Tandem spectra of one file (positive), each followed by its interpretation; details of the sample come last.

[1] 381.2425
[93.0700] 5 <C7H9+>
[95.0492] 18 <C6H7O+>
[105.0699] 8 <C8H9+>
[107.0855] 5 <C8H11+>
[109.0648] 5 <C7H9O+>
[119.0856] 9 <C9H11+>
[121.1011] 5 <C9H13+>
[123.0805] 5 <C8H11O+>
[131.0855] 8 <C10H11+>
[133.1012] 8 <C10H13+>
[135.0804] 6 <C9H11O+>
[143.0856] 6 <C11H11+>
[145.1013] 13 <C11H13+>
[147.0806] 11 <C10H11O+>
[151.0755] 12 <C9H11O2+>
[157.1013] 9 <C12H13+>
[159.1171] 5 <C12H15+>
[161.0962] 13 <C11H13O+>
[165.0912] 7 <C10H13O2+>
[171.1168] 7 <C13H15+>
[173.0962] 29 <C12H13O+>
[173.1323] 7 <C13H17+>
[183.1169] 7 <C14H15+>
[189.1275] 6 <C13H17O+>
[201.1273] 7 <C14H17O+>
[203.1432] 6 <C14H19O+>
[207.1382] 5 <C13H19O2+>
[381.2430] 100 <precursor>
ID: The ion is C25H33O3+. Estimated probability 0.96. It comes off at 455 s.

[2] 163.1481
[79.0544] 10 <C6H7+>
[81.0701] 19 <C6H9+>
[83.0855] 5 <C6H11+>
[91.0541] 8 <C7H7+>
[93.0699] 31 <C7H9+>
[95.0490] 5
[95.0856] 14 <C7H11+>
[105.0336] 44
[105.0701] 9 <C8H9+>
[107.0493] 17
[107.0856] 100 <C8H11+>
[116.9664] 14
[117.0698] 9
[121.0647] 6
[121.1011] 43 <C9H13+>
[135.0441] 5
[135.0805] 12
[135.1167] 20 <C10H15+>
[139.9822] 29
[140.0299] 17
[145.1010] 9
[163.1481] 80 <precursor>
ID: The ion is C12H19+. Estimated probability 1.00. It comes off at 459 s.

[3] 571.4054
[87.0442] 5 <C4H7O2+>
[89.0598] 15 <C4H9O2+>
[97.0650] 5 <C6H9O+>
[99.0807] 4 <C6H11O+>
[101.0599] 26 <C5H9O2+>
[103.0754] 100 <C5H11O2+>
[115.0757] 25 <C6H11O2+>
[117.0911] 68 <C6H13O2+>
[147.1017] 11 <C7H15O3+>
[161.1170] 29 <C8H17O3+>
[175.1329] 14 <C9H19O3+>
[205.1440] 3
[219.1596] 9 <C11H23O4+>
[245.1769] 9
[447.3472] 13
[448.3547] 3
[473.3529] 13
[491.3641] 26
[535.3541] 4
ID: Likely formula C28H58O11 ([M+H]+, ion C28H59O11+). Estimated probability 0.92. It comes off at 463 s.
Structure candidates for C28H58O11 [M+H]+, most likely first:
  COCC(O)COC(C)COC(C)COC(C)COC(C)COC(C)COC(C)COC(C)COC(C)CO (0.09)
  CC(CO)OCC(C)OCC(C)OCC(C)OCC(C)OCC(C)OCC(C)OCC(C)OCCOCCO (in silico) (0.04)
  none of these (0.87)

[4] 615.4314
[75.0445] 13 <C3H7O2+>
[87.0441] 15 <C4H7O2+>
[89.0598] 53 <C4H9O2+>
[94.0455] 3
[97.0649] 4 <C6H9O+>
[99.0806] 7 <C6H11O+>
[101.0598] 32 <C5H9O2+>
[103.0755] 100 <C5H11O2+>
[113.0601] 4
[115.0754] 31 <C6H11O2+>
[117.0911] 57 <C6H13O2+>
[133.0860] 24 <C6H13O3+>
[147.1015] 29 <C7H15O3+>
[161.1176] 28 <C8H17O3+>
[164.8418] 3
[169.9684] 3
[173.1183] 7 <C9H17O3+>
[175.1336] 4
[191.1278] 5 <C9H19O4+>
[205.1448] 7
[333.9933] 3
[375.6904] 3
[421.9019] 4
[425.2317] 3
[447.3495] 6
ID: Likely formula C30H62O12 ([M+H]+, ion C30H63O12+). Class: Organooxygen compounds. Estimated probability 0.84. It comes off at 464 s.

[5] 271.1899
[81.0700] 9 <C6H9+>
[83.0858] 12 <C6H11+>
[93.0698] 8 <C7H9+>
[95.0856] 16 <C7H11+>
[97.0649] 9 <C6H9O+>
[107.0856] 15 <C8H11+>
[109.1012] 81 <C8H13+>
[115.0754] 20
[119.0856] 19 <C9H11+>
[121.1014] 9 <C9H13+>
[123.1172] 8 <C9H15+>
[125.0962] 7 <C8H13O+>
[125.1324] 6 <C9H17+>
[133.1013] 13 <C10H13+>
[135.0805] 13 <C9H11O+>
[143.0706] 7
[147.1166] 6 <C11H15+>
[149.1326] 100 <C11H17+>
[159.1166] 11 <C12H15+>
[165.1644] 10 <C12H21+>
[175.1478] 10 <C13H19+>
[189.1638] 33 <C14H21+>
[193.1591] 9 <C13H21O+>
[207.1745] 11 <C14H23O+>
[217.1591] 29 <C15H21O+>
[225.1854] 8
[235.1697] 18 <C15H23O2+>
[253.1791] 18 <C15H25O3+>
ID: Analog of Verrucarol (CC1=CC2OC3CC(O)C(C)(C2(CO)CC1)C31CO1); mass difference +4.0313, +H4. So [M+H]+ of C15H26O4. Treat the relationship as a lead only. It comes off at 469 s.

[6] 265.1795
[81.0701] 9 <C6H9+>
[93.0701] 6 <C7H9+>
[95.0856] 7 <C7H11+>
[105.0699] 13 <C8H9+>
[107.0856] 12 <C8H11+>
[117.0703] 5 <C9H9+>
[119.0855] 9 <C9H11+>
[121.1010] 5 <C9H13+>
[131.0856] 17 <C10H11+>
[133.1011] 16 <C10H13+>
[135.0805] 5 <C9H11O+>
[145.1012] 27 <C11H13+>
[147.1171] 9 <C11H15+>
[149.0966] 4 <C10H13O+>
[159.1168] 6 <C12H15+>
[161.1324] 4 <C12H17+>
[173.0963] 6
[173.1328] 4 <C13H17+>
[177.1640] 5 <C13H21+>
[187.1481] 54 <C14H19+>
[189.1274] 6 <C13H17O+>
[191.1069] 4 <C12H15O2+>
[205.1236] 6
[205.1589] 28 <C14H21O+>
[215.1432] 11 <C15H19O+>
[233.1538] 11 <C15H21O2+>
[247.1694] 6 <C16H23O2+>
[265.1796] 100 <precursor>
ID: The ion is C16H25O3+. Estimated probability 1.00. It comes off at 471 s.

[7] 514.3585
[87.0442] 11 <C4H7O2+>
[89.0598] 12 <C4H9O2+>
[101.0598] 100 <C5H9O2+>
[103.0755] 9 <C5H11O2+>
[117.0911] 8 <C6H13O2+>
[131.0703] 37 <C6H11O3+>
[133.0858] 8 <C6H13O3+>
[197.1535] 17 <C12H21O2+>
[327.2008] 3
[447.3492] 3
ID: Likely formula C24H48O10 ([M+NH4]+, ion C24H52NO10+). Estimated probability 0.90. It comes off at 474 s.

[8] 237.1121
[75.0443] 9 <C3H7O2+>
[79.0544] 4
[87.0806] 5 <C5H11O+>
[95.0492] 3
[97.0649] 54 <C6H9O+>
[105.0336] 59 <C7H5O+>
[107.0855] 4 <C8H11+>
[109.0649] 5 <C7H9O+>
[109.1013] 14 <C8H13+>
[111.0442] 7 <C6H7O2+>
[115.0754] 100 <C6H11O2+>
[121.1010] 7 <C9H13+>
[133.1011] 4
[135.0804] 4
[137.0961] 7 <C9H13O+>
[159.1169] 5 <C12H15+>
[163.0754] 38 <C10H11O2+>
[163.1120] 4
[173.1322] 5
[177.1275] 7
[179.1062] 4
[191.1432] 6
[219.1381] 17
ID: Likely formula C13H16O4 ([M+H]+, ion C13H17O4+). Class: Benzene and substituted derivatives. Estimated probability 0.94. It comes off at 480 s.

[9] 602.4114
[87.0442] 100 <C4H7O2+>
[89.0597] 35 <C4H9O2+>
[101.0598] 65 <C5H9O2+>
[103.0754] 19 <C5H11O2+>
[115.0756] 8 <C6H11O2+>
[117.0546] 72 <C5H9O3+>
[117.0912] 15 <C6H13O2+>
[131.0704] 11 <C6H11O3+>
[133.0859] 22 <C6H13O3+>
[147.1016] 9 <C7H15O3+>
[161.0818] 3
[161.1177] 7 <C8H17O3+>
[175.0966] 4
[175.1333] 4 <C9H19O3+>
[184.0737] 4
[197.1538] 22 <C12H21O2+>
ID: Likely formula C28H56O12 ([M+NH4]+, ion C28H60NO12+). Estimated probability 0.96. It comes off at 481 s.
Structure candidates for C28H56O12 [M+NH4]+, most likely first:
  CCCCCCOCCOCCOCCOCCOCCOCCOCCOCCOCCOCCC(=O)OC (0.31)
  CCOC(=O)CCOCCOCCOCCOCCOCCOCCOCCOCCOCCOCC(C)CC (0.05)
  none of these (0.64)

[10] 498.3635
[87.0441] 17 <C4H7O2+>
[97.0650] 14 <C6H9O+>
[101.0598] 15 <C5H9O2+>
[115.0755] 87 <C6H11O2+>
[117.0911] 100 <C6H13O2+>
[173.1176] 7 <C9H17O3+>
[175.1332] 37 <C9H19O3+>
[231.1597] 5 <C12H23O4+>
[233.1747] 13 <C12H25O4+>
[447.3476] 11
[498.3574] 3
ID: Likely formula C24H48O9 ([M+NH4]+, ion C24H52NO9+). Estimated probability 0.91. It comes off at 483 s.

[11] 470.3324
[87.0442] 100 <C4H7O2+>
[101.0598] 75 <C5H9O2+>
[103.0754] 13 <C5H11O2+>
[117.0907] 4 <C6H13O2+>
[145.0862] 3
[161.1171] 6 <C8H17O3+>
[219.1593] 3
ID: Likely formula C22H44O9 ([M+NH4]+, ion C22H48NO9+). Estimated probability 0.93. It comes off at 485 s.

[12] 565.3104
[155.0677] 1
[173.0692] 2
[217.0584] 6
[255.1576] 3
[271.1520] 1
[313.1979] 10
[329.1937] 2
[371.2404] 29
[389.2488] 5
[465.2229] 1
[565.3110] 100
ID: No confident match or formula. It comes off at 488 s.

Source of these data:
Sample origin: Pseudo-nitzschia subpacifica
Acquired on: Q-Exactive
Sample metadata: material: culture dissolved organic matter; extract: unfiltered
Project: Pseudonitzschia Metabolomes
